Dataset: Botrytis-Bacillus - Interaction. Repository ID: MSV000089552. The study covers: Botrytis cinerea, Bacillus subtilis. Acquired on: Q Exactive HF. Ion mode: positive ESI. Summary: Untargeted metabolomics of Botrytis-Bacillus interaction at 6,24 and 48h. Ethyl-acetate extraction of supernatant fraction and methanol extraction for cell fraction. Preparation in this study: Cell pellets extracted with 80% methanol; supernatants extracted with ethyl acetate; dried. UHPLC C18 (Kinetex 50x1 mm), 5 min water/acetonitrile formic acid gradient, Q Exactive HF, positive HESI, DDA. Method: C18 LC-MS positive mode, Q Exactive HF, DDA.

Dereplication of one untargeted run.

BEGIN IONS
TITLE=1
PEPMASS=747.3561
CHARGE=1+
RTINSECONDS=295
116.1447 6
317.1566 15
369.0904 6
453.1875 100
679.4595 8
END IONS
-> No annotation.

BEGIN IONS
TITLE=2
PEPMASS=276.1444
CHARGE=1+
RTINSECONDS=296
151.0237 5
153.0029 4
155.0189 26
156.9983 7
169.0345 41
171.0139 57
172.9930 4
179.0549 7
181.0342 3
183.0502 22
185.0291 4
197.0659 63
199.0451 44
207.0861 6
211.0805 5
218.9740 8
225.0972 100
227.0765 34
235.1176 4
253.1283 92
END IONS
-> Not annotated.

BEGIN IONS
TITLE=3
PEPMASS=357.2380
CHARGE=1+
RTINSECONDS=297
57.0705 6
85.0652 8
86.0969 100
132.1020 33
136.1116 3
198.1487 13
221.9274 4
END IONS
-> Likely formula C18H32N2O5 ([M+H]+, ion C18H33N2O5+). Estimated probability 0.97.

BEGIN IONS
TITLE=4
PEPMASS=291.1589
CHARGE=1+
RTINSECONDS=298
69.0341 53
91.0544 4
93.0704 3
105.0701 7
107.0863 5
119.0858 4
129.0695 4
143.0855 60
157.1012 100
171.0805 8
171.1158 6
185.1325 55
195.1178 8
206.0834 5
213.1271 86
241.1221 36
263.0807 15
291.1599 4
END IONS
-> Ion formula C17H23O4+; adduct and structure open. Estimated probability 1.00.

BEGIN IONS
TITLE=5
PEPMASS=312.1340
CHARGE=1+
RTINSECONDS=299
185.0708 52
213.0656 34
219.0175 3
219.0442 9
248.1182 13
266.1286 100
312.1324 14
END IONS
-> Likely formula C17H17N3O3 ([M+H]+, ion C17H18N3O3+). Estimated probability 1.00.
Candidates for C17H17N3O3 [M+H]+, with the chance of each: CC(C)C(NC(=O)c1cc2c(cn1)[nH]c1ccccc12)C(=O)O (31%); CC(C)C(NC(=O)c1nccc2c1[nH]c1ccccc12)C(=O)O (in silico) (9%); other (60%)

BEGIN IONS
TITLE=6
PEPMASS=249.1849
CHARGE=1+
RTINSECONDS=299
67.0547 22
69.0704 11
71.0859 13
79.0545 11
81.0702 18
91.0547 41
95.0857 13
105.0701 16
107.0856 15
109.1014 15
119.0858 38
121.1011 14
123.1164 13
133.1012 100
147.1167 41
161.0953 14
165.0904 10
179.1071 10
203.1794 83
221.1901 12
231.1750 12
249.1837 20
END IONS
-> Likely formula C16H24O2 ([M+H]+, ion C16H25O2+). Estimated probability 0.87.

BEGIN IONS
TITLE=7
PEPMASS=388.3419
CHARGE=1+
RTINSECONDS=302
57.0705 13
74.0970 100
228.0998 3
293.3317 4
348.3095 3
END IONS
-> Fragments: 74.0970 C4H12N+, 57.0705 C4H9+. Ion formula C22H46NO4+; adduct and structure open. Estimated probability 0.93.

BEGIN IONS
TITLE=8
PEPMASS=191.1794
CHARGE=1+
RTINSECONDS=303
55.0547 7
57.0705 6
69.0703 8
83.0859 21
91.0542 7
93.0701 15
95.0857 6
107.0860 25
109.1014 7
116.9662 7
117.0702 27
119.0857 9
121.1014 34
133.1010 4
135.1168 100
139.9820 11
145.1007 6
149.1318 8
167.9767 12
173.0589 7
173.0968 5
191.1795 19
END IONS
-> Ion formula C14H23+; adduct and structure open. Estimated probability 1.00.
